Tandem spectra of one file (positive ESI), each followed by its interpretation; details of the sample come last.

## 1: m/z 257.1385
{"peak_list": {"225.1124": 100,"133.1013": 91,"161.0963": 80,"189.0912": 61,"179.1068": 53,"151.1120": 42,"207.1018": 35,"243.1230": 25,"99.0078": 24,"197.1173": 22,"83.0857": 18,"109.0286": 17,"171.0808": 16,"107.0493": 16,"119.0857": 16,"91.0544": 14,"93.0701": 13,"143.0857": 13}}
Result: Ion formula C13H21O5+; adduct and structure open. It comes off at 1001 s.
Peaks: 83.0857: C6H11+; 91.0544: C7H7+; 93.0701: C7H9+; 99.0078: C4H3O3+; 107.0493: C7H7O+; 109.0286: C6H5O2+; 119.0857: C9H11+; 133.1013: C10H13+; 143.0857: C11H11+; 151.1120: C10H15O+; 161.0963: C11H13O+ (C2H8O4 lost); 171.0808: C12H11O+ (CH10O4 lost); 179.1068: C11H15O2+ (C2H6O3 lost); 189.0912: C12H13O2+ (CH8O3 lost); 197.1173: C11H17O3+ (C2H4O2 lost); 207.1018: C12H15O3+ (CH6O2 lost); 225.1124: C12H17O4+ (CH4O lost); 243.1230: C12H19O5+ (CH2 lost)

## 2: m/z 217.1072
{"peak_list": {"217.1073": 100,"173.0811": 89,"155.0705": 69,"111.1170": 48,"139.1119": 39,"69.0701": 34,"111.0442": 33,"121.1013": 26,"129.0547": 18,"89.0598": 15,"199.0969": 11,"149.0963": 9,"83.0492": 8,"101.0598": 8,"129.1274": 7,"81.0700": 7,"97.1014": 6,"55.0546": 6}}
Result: Ion formula C10H17O5+; adduct and structure open. It comes off at 1003 s.
Peaks: 55.0546: C4H7+; 69.0701: C5H9+; 81.0700: C6H9+; 83.0492: C5H7O+; 89.0598: C4H9O2+; 97.1014: C7H13+; 101.0598: C5H9O2+; 111.0442: C6H7O2+; 111.1170: C8H15+; 129.0547: C6H9O3+ (C4H8O2 lost); 129.1274: C8H17O+ (C2O4 lost); 139.1119: C9H15O+ (CH2O4 lost); 155.0705: C8H11O3+ (C2H6O2 lost); 173.0811: C8H13O4+ (C2H4O lost); 199.0969: C10H15O4+ (H2O lost); 217.1073: C10H17O5+ (precursor)

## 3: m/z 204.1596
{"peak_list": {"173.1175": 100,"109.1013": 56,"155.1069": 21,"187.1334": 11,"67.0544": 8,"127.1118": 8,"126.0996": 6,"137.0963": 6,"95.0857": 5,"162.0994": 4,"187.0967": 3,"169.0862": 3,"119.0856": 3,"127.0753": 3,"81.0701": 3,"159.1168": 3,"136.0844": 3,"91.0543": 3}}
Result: Ion formula C10H22NO3+; adduct and structure open. It comes off at 1003 s.
Peaks: 67.0544: C5H7+; 95.0857: C7H11+; 109.1013: C8H13+ (C2H9NO3 lost); 127.1118: C8H15O+ (C2H7NO2 lost); 137.0963: C9H13O+ (CH9NO2 lost); 155.1069: C9H15O2+ (CH7NO lost); 173.1175: C9H17O3+ (CH5N lost); 187.1334: C10H19O3+ (NH3 lost)

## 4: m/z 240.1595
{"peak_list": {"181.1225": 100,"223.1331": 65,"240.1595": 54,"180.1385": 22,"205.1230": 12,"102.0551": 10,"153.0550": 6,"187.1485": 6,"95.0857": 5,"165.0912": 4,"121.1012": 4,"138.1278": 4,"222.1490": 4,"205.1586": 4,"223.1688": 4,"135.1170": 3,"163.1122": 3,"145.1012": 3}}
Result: Ion formula C13H22NO3+; adduct and structure open. It comes off at 1004 s.
Peaks: 95.0857: C7H11+; 102.0551: C4H8NO2+; 138.1278: C9H16N+; 153.0550: C8H9O3+ (C5H13N lost); 165.0912: C10H13O2+ (C3H9NO lost); 180.1385: C11H18NO+ (C2H4O2 lost); 181.1225: C11H17O2+ (C2H5NO lost); 205.1230: C13H17O2+ (H2O + NH3 lost); 223.1331: C13H19O3+ (NH3 lost); 240.1595: C13H22NO3+ (precursor)

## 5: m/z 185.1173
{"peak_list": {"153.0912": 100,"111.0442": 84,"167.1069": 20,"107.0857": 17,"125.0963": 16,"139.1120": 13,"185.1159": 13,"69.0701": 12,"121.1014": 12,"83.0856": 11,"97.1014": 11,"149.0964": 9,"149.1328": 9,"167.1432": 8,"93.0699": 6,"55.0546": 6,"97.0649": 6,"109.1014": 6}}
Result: Ion formula C10H17O3+; adduct and structure open. It comes off at 1006 s.
Peaks: 55.0546: C4H7+; 69.0701: C5H9+; 83.0856: C6H11+; 93.0699: C7H9+ (C3H8O3 lost); 97.0649: C6H9O+ (C4H8O2 lost); 97.1014: C7H13+ (C3H4O3 lost); 107.0857: C8H11+ (C2H6O3 lost); 109.1014: C8H13+ (C2H4O3 lost); 111.0442: C6H7O2+ (C4H10O lost); 125.0963: C8H13O+ (C2H4O2 lost); 139.1120: C9H15O+ (CH2O2 lost); 149.0964: C10H13O+ (2 H2O lost); 153.0912: C9H13O2+ (CH4O lost); 167.1069: C10H15O2+ (H2O lost); 185.1159: C10H17O3+ (precursor)

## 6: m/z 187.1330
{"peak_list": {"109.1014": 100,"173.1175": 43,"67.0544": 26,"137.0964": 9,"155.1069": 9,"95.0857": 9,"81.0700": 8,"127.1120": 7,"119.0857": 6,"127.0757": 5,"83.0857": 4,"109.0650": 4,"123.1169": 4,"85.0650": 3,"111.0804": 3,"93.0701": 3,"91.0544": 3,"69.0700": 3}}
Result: Ion formula C10H19O3+; adduct and structure open. It comes off at 1007 s.
Peaks: 67.0544: C5H7+; 81.0700: C6H9+; 83.0857: C6H11+; 95.0857: C7H11+ (C3H8O3 lost); 109.1014: C8H13+ (C2H6O3 lost); 119.0857: C9H11+ (CH8O3 lost); 127.0757: C7H11O2+ (C3H8O lost); 127.1120: C8H15O+ (C2H4O2 lost); 137.0964: C9H13O+ (CH6O2 lost); 155.1069: C9H15O2+ (CH4O lost); 173.1175: C9H17O3+ (CH2 lost)

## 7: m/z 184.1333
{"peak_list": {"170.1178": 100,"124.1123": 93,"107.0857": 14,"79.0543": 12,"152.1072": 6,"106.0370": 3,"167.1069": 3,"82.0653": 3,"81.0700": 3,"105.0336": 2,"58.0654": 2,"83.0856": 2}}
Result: Ion formula C10H18NO2+; adduct and structure open. It comes off at 1009 s.
Peaks: 79.0543: C6H7+; 107.0857: C8H11+ (C2H7NO2 lost); 124.1123: C8H14N+ (C2H4O2 lost); 152.1072: C9H14NO+ (CH4O lost); 170.1178: C9H16NO2+ (CH2 lost)

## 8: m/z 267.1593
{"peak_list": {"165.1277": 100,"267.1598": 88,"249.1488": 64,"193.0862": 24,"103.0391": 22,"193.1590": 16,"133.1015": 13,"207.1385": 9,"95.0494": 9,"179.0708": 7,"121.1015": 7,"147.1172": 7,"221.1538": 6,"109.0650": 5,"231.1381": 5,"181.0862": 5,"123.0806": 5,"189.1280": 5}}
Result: Ion formula C15H23O4+; adduct and structure open. It comes off at 1009 s.
Peaks: 95.0494: C6H7O+; 103.0391: C4H7O3+; 109.0650: C7H9O+; 123.0806: C8H11O+; 133.1015: C10H13+; 147.1172: C11H15+; 165.1277: C11H17O+; 179.0708: C10H11O3+ (C5H12O lost); 181.0862: C10H13O3+ (C5H10O lost); 189.1280: C13H17O+ (C2H6O3 lost); 193.0862: C11H13O3+ (C4H10O lost); 193.1590: C13H21O+ (C2H2O3 lost); 207.1385: C13H19O2+ (C2H4O2 lost); 221.1538: C14H21O2+ (CH2O2 lost); 231.1381: C15H19O2+ (2 H2O lost); 249.1488: C15H21O3+ (H2O lost); 267.1598: C15H23O4+ (precursor)

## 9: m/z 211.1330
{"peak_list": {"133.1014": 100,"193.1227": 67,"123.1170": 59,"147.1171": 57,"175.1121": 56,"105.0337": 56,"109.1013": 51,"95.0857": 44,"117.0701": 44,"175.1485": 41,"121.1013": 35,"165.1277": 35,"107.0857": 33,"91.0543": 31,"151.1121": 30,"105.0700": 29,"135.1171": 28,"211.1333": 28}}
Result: Likely formula C12H18O3 ([M+H]+, ion C12H19O3+). It comes off at 1010 s.
Peaks: 91.0543: C7H7+; 95.0857: C7H11+; 105.0337: C7H5O+; 105.0700: C8H9+; 107.0857: C8H11+; 109.1013: C8H13+; 117.0701: C9H9+ (C3H10O3 lost); 123.1170: C9H15+ (C3H4O3 lost); 133.1014: C10H13+ (C2H6O3 lost); 135.1171: C10H15+ (C2H4O3 lost); 147.1171: C11H15+ (CH2O2 + H2O lost); 151.1121: C10H15O+ (C2H4O2 lost); 165.1277: C11H17O+ (CH2O2 lost); 175.1121: C12H15O+ (2 H2O lost); 193.1227: C12H17O2+ (H2O lost); 211.1333: C12H19O3+ (precursor)
Possible structures for C12H18O3 [M+H]+ (probability): Jasmonic acid, CCC=CCC1C(=O)CCC1CC(=O)O, p=0.16; CC1(C)C2CC3CC(=O)OCC3(O)CC21, p=0.06; other, p=0.78

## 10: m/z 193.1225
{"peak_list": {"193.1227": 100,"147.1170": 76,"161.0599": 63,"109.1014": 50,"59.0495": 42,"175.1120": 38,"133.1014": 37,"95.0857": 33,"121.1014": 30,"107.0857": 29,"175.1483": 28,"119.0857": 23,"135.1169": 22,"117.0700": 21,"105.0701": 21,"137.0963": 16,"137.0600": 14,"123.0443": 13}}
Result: Ion formula C12H17O2+; adduct and structure open. Co-elutes with scan 9, which gives this ion as a fragment: possibly formed in the source. It comes off at 1010 s.
Peaks: 59.0495: C3H7O+; 95.0857: C7H11+ (C5H6O2 lost); 105.0701: C8H9+ (C4H8O2 lost); 107.0857: C8H11+ (C4H6O2 lost); 109.1014: C8H13+ (C4H4O2 lost); 117.0700: C9H9+ (C3H8O2 lost); 119.0857: C9H11+ (C3H6O2 lost); 123.0443: C7H7O2+ (C5H10 lost); 133.1014: C10H13+ (C2H4O2 lost); 135.1169: C10H15+ (C2H2O2 lost); 137.0600: C8H9O2+ (C4H8 lost); 137.0963: C9H13O+ (C3H4O lost); 147.1170: C11H15+ (CH2O2 lost); 175.1120: C12H15O+ (H2O lost); 193.1227: C12H17O2+ (precursor)

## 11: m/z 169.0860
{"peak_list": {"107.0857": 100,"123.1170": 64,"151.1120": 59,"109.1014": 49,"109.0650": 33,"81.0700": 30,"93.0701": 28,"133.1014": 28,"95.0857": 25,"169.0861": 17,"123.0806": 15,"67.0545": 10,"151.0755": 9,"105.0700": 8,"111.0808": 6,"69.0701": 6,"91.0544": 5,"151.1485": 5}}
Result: Likely formula C9H12O3 ([M+H]+, ion C9H13O3+). It comes off at 1011 s.
Peaks: 67.0545: C5H7+; 69.0701: C5H9+; 81.0700: C6H9+ (C3H4O3 lost); 91.0544: C7H7+ (C2H6O3 lost); 93.0701: C7H9+ (C2H4O3 lost); 95.0857: C7H11+ (C2H2O3 lost); 105.0700: C8H9+ (CH2O2 + H2O lost); 107.0857: C8H11+ (CH2O3 lost); 109.0650: C7H9O+ (C2H4O2 lost); 111.0808: C7H11O+ (C2H2O2 lost); 123.0806: C8H11O+ (CH2O2 lost); 151.0755: C9H11O2+ (H2O lost); 169.0861: C9H13O3+ (precursor)

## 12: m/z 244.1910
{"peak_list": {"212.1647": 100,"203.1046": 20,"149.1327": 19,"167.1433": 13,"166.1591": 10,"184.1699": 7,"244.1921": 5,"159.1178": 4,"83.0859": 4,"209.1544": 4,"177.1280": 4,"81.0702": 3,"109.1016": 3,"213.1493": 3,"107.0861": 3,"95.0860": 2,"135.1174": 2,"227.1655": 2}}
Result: Likely formula C13H25NO3 ([M+H]+, ion C13H26NO3+). Class: Fatty Acyls. It comes off at 1011 s.
Peaks: 149.1327: C11H17+ (C2H9NO3 lost); 159.1178: C12H15+ (CH11NO3 lost); 166.1591: C11H20N+ (C2H6O3 lost); 167.1433: C11H19O+ (C2H7NO2 lost); 184.1699: C11H22NO+ (C2H4O2 lost); 212.1647: C12H22NO2+ (CH4O lost); 244.1921: C13H26NO3+ (precursor)

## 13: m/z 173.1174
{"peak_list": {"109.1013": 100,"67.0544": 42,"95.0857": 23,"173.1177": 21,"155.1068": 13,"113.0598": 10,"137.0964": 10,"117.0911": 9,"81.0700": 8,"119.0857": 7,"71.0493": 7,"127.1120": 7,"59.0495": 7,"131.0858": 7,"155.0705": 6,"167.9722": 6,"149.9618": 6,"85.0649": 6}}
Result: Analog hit: FA 9:2 | [M+H]+ | delta +18.0106 | +H2O. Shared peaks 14, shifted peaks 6. Ion formula C9H17O3+. Suggests water added: a hydrated form, or a less dehydrated ion of the same compound. The scaffold is a hypothesis. It comes off at 1016 s.
Peaks: 59.0495: C3H7O+; 67.0544: C5H7+; 71.0493: C4H7O+; 81.0700: C6H9+ (C3H8O3 lost); 85.0649: C5H9O+ (C4H8O2 lost); 95.0857: C7H11+ (C2H6O3 lost); 109.1013: C8H13+ (CH2O2 + H2O lost); 113.0598: C6H9O2+ (C3H8O lost); 117.0911: C6H13O2+ (C3H4O lost); 119.0857: C9H11+ (3 H2O lost); 127.1120: C8H15O+ (CH2O2 lost); 137.0964: C9H13O+ (2 H2O lost); 155.1068: C9H15O2+ (H2O lost); 173.1177: C9H17O3+ (precursor)

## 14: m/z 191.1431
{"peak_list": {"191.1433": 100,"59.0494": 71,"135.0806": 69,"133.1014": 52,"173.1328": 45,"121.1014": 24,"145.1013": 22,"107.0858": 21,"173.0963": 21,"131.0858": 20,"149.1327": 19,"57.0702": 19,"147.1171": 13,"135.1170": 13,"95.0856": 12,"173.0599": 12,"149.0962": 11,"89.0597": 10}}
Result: Ion formula C13H19O+; adduct and structure open. It comes off at 1016 s.
Peaks: 57.0702: C4H9+; 59.0494: C3H7O+; 95.0856: C7H11+ (C6H8O lost); 107.0858: C8H11+ (C5H8O lost); 131.0858: C10H11+ (C3H8O lost); 133.1014: C10H13+ (C3H6O lost); 135.0806: C9H11O+ (C4H8 lost); 135.1170: C10H15+ (C3H4O lost); 145.1013: C11H13+ (C2H6O lost); 147.1171: C11H15+ (C2H4O lost); 149.0962: C10H13O+ (C3H6 lost); 149.1327: C11H17+ (C2H2O lost); 173.1328: C13H17+ (H2O lost); 191.1433: C13H19O+ (precursor)

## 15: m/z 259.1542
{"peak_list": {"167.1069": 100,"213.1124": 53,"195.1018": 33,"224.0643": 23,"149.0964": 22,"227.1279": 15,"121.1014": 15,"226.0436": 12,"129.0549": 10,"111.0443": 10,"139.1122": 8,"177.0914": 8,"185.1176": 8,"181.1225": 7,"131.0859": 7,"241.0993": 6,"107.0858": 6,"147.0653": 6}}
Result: Likely formula C13H22O5 ([M+H]+, ion C13H23O5+). It comes off at 1016 s.
Peaks: 107.0858: C8H11+; 111.0443: C6H7O2+; 129.0549: C6H9O3+; 131.0859: C10H11+; 139.1122: C9H15O+; 147.0653: C6H11O4+; 149.0964: C10H13O+; 167.1069: C10H15O2+ (C3H8O3 lost); 177.0914: C11H13O2+ (C2H10O3 lost); 181.1225: C11H17O2+ (C2H6O3 lost); 185.1176: C10H17O3+ (C3H6O2 lost); 195.1018: C11H15O3+ (C2H8O2 lost); 213.1124: C11H17O4+ (C2H6O lost); 227.1279: C12H19O4+ (CH4O lost)
Possible structures for C13H22O5 [M+H]+ (probability): dimethyl 4-oxoundecanedioate, COC(=O)CCCCCCC(=O)CCC(=O)OC, p=0.14; other, p=0.86

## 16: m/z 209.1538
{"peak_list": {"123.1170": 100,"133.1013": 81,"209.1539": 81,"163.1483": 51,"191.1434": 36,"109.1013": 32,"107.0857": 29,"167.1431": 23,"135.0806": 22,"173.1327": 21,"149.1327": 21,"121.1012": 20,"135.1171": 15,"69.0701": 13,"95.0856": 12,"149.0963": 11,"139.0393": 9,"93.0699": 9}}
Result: Ion formula C13H21O2+; adduct and structure open. It comes off at 1017 s.
Peaks: 69.0701: C5H9+; 93.0699: C7H9+; 95.0856: C7H11+; 107.0857: C8H11+; 109.1013: C8H13+; 123.1170: C9H15+ (C4H6O2 lost); 133.1013: C10H13+ (C3H8O2 lost); 135.0806: C9H11O+ (C4H10O lost); 135.1171: C10H15+ (C3H6O2 lost); 149.0963: C10H13O+ (C3H8O lost); 149.1327: C11H17+ (C2H4O2 lost); 163.1483: C12H19+ (CH2O2 lost); 167.1431: C11H19O+ (C2H2O lost); 173.1327: C13H17+ (2 H2O lost); 191.1434: C13H19O+ (H2O lost); 209.1539: C13H21O2+ (precursor)

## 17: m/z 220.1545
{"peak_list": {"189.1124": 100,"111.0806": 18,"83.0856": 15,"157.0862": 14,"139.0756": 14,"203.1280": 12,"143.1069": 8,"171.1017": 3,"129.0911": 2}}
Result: Likely formula C10H18O4 ([M+NH4]+, ion C10H22NO4+). Class: Fatty Acyls. It comes off at 1017 s.
Peaks: 83.0856: C6H11+; 111.0806: C7H11O+; 139.0756: C8H11O2+ (C2H11NO2 lost); 143.1069: C8H15O2+ (C2H7NO2 lost); 157.0862: C8H13O3+ (C2H9NO lost); 189.1124: C9H17O4+ (CH5N lost); 203.1280: C10H19O4+ (NH3 lost)
Possible structures for C10H18O4 [M+NH4]+ (probability): Dimethyl suberate, COC(=O)CCCCCCC(=O)OC, p=0.43; COC(=O)CCCCCCCC(=O)O, p=0.04; Sebacic acid, O=C(O)CCCCCCCCC(=O)O, p=0.03; other, p=0.50

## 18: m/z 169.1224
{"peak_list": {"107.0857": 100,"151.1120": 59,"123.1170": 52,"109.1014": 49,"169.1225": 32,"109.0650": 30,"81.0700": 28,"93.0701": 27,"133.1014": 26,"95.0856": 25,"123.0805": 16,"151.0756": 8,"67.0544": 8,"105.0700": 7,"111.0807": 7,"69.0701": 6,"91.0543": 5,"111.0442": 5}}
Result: Ion formula C10H17O2+; adduct and structure open. It comes off at 1018 s.
Peaks: 67.0544: C5H7+; 69.0701: C5H9+; 81.0700: C6H9+ (C4H8O2 lost); 91.0543: C7H7+ (C3H10O2 lost); 93.0701: C7H9+ (C3H8O2 lost); 95.0856: C7H11+ (C3H6O2 lost); 105.0700: C8H9+ (C2H8O2 lost); 107.0857: C8H11+ (C2H6O2 lost); 109.0650: C7H9O+ (C3H8O lost); 109.1014: C8H13+ (C2H4O2 lost); 111.0442: C6H7O2+ (C4H10 lost); 111.0807: C7H11O+ (C3H6O lost); 123.0805: C8H11O+ (C2H6O lost); 123.1170: C9H15+ (CH2O2 lost); 133.1014: C10H13+ (2 H2O lost); 151.1120: C10H15O+ (H2O lost); 169.1225: C10H17O2+ (precursor)

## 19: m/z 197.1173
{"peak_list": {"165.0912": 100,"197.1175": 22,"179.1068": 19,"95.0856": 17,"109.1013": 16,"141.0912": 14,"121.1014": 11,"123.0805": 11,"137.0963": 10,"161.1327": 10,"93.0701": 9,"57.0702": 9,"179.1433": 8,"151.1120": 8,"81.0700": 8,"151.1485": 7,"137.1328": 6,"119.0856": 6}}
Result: Ion formula C11H17O3+; adduct and structure open. It comes off at 1018 s.
Peaks: 57.0702: C4H9+; 81.0700: C6H9+; 93.0701: C7H9+; 95.0856: C7H11+; 109.1013: C8H13+ (C3H4O3 lost); 119.0856: C9H11+ (C2H6O3 lost); 123.0805: C8H11O+ (C3H6O2 lost); 137.0963: C9H13O+ (C2H4O2 lost); 141.0912: C8H13O2+ (C3H4O lost); 151.1120: C10H15O+ (CH2O2 lost); 165.0912: C10H13O2+ (CH4O lost); 179.1068: C11H15O2+ (H2O lost); 197.1175: C11H17O3+ (precursor)

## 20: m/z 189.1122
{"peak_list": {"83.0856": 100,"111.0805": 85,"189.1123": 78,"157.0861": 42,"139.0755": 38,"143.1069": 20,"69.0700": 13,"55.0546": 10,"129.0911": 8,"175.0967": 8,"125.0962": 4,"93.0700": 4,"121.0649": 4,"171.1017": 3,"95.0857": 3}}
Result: Ion formula C9H17O4+; adduct and structure open. May be an in-source fragment. It comes off at 1018 s.
Peaks: 55.0546: C4H7+; 69.0700: C5H9+; 83.0856: C6H11+; 111.0805: C7H11O+ (C2H6O3 lost); 125.0962: C8H13O+ (CH2O2 + H2O lost); 129.0911: C7H13O2+ (C2H4O2 lost); 139.0755: C8H11O2+ (CH6O2 lost); 143.1069: C8H15O2+ (CH2O2 lost); 157.0861: C8H13O3+ (CH4O lost); 175.0967: C8H15O4+ (CH2 lost); 189.1123: C9H17O4+ (precursor)

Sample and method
Source given for the study: environmental samples
Material: algae extract
Method: laboratory 24
Extract: PPL solid-phase extraction
Dataset: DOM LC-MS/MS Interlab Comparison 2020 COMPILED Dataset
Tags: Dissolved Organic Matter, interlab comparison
